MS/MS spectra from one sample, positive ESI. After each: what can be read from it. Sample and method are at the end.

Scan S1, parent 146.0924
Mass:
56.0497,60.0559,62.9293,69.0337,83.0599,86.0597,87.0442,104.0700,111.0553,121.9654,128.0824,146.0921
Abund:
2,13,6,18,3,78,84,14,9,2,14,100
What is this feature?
[M+H]+, C5H11N3O2, N=C(N)NCCCC(=O)O, 4-guanidinobutanoic acid [level 2] No standard was run, so an isomer is possible. Eluted at 12.5 min.
Assigned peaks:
  m/z 69.0337 C4H5O+
  m/z 83.0599 C4H7N2+
  m/z 86.0597 C4H8NO+
  m/z 87.0442 C4H7O2+ (piece *CCCC(=O)O)
  m/z 104.0700 C4H10NO2+
  m/z 111.0553 C5H7N2O+
  m/z 128.0824 C5H10N3O+
  m/z 146.0921 C5H12N3O2+ precursor

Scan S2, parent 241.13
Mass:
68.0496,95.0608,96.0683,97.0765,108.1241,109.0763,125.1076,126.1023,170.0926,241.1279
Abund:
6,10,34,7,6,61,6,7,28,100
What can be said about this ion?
Level 2: Anserine | C10H16N4O3 | [M+H]+ | Cn1cncc1CC(N=C(O)CCN)C(=O)O. Eluted at 11.5 min.
Assigned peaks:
  m/z 95.0608 C5H7N2+ (piece *Cc1cncn1C)
  m/z 97.0765 C5H9N2+ (piece *Cc1cncn1C)
  m/z 109.0763 C6H9N2+
  m/z 126.1023 C6H12N3+
  m/z 170.0926 C7H12N3O2+
  m/z 241.1279 C10H17N4O3+ precursor

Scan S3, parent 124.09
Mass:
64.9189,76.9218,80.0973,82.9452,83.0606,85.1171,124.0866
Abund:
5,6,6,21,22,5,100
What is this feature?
Unknown. Eluted at 12.5 min.

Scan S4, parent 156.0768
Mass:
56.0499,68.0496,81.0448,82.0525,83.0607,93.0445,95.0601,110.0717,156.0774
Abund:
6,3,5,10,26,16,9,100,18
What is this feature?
[M+H]+ of histidine (C6H9N3O2); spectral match. NC(Cc1cnc[nH]1)C(=O)O Stereochemistry is not determined. Eluted at 12.4 min.
Assigned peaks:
  m/z 56.0499 C3H6N+
  m/z 68.0496 C4H6N+
  m/z 81.0448 C4H5N2+ (piece *Cc1cnc[nH]1)
  m/z 83.0607 C4H7N2+ (piece *Cc1cnc[nH]1)
  m/z 93.0445 C5H5N2+
  m/z 95.0601 C5H7N2+
  m/z 110.0717 C5H8N3+ histidine immonium
  m/z 156.0774 C6H10N3O2+ precursor

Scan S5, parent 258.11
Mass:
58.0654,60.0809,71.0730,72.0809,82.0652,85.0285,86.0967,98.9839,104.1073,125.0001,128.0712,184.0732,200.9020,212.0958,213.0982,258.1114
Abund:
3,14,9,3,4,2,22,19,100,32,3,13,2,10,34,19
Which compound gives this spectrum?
[M+H]+ of Glycero-3-phosphocholine (C8H20NO6P); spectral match. C[N+](C)(C)CCOP(=O)([O-])OCC(O)CO. Eluted at 11.6 min.
Assigned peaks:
  m/z 58.0654 C3H8N+
  m/z 60.0809 C3H10N+
  m/z 86.0967 C5H12N+
  m/z 98.9839 H4O4P+
  m/z 104.1073 C5H14NO+
  m/z 125.0001 C2H6O4P+
  m/z 184.0732 C5H15NO4P+
  m/z 258.1114 C8H21NO6P+ precursor

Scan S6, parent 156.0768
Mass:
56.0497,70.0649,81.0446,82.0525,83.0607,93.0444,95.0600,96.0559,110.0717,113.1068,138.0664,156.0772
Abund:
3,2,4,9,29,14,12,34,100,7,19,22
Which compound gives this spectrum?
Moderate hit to histidine, NC(Cc1cnc[nH]1)C(=O)O; C6H9N3O2 as [M+H]+. The formula is firmer than the structure. Eluted at 11.9 min.
Assigned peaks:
  m/z 56.0497 C3H6N+
  m/z 81.0446 C4H5N2+
  m/z 83.0607 C4H7N2+
  m/z 93.0444 C5H5N2+
  m/z 95.0600 C5H7N2+
  m/z 110.0717 C5H8N3+
  m/z 156.0772 C6H10N3O2+ precursor

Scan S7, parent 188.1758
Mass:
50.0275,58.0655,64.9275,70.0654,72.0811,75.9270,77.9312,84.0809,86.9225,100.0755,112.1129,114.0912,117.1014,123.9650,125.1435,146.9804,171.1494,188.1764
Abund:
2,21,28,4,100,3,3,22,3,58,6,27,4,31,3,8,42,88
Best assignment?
[M+H]+ of C9H21N3O. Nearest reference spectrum N1-Acetylspermidine, C(C)(=O)NCCCNCCCCN; the fit is partial, so an isomer is as likely. Eluted at 14.5 min.
Assigned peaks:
  m/z 58.0655 C3H8N+
  m/z 70.0654 C4H8N+
  m/z 72.0811 C4H10N+
  m/z 84.0809 C5H10N+
  m/z 100.0755 C5H10NO+
  m/z 112.1129 C7H14N+
  m/z 114.0912 C6H12NO+
  m/z 117.1014 C5H13N2O+
  m/z 171.1494 C9H19N2O+
  m/z 188.1764 C9H22N3O+ precursor

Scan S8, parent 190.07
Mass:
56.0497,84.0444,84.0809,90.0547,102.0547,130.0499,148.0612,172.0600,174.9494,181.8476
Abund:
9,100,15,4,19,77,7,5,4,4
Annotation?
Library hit: N-acetyl-dl-glutamic acid; C7H11NO5; [M+H]+; CC(=O)NC(CCC(=O)O)C(=O)O. Isomers are not excluded. Eluted at 11.8 min.
Assigned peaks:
  m/z 56.0497 C3H6N+
  m/z 84.0444 C4H6NO+
  m/z 102.0547 C4H8NO2+
  m/z 130.0499 C5H8NO3+ (piece *CC(NC(C)=O)C(=O)O)
  m/z 148.0612 C5H10NO4+
  m/z 172.0600 C7H10NO4+

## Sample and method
Source: Homo sapiens
Acquired on: Q Exactive
Extract: chloroform/methanol/water (1:3:1)
Clinical group: resistant hypertension patients
Smoking: ExSmoker
Material: urine
Method: pHILIC, Q Exactive, positive mode MS/MS
Study: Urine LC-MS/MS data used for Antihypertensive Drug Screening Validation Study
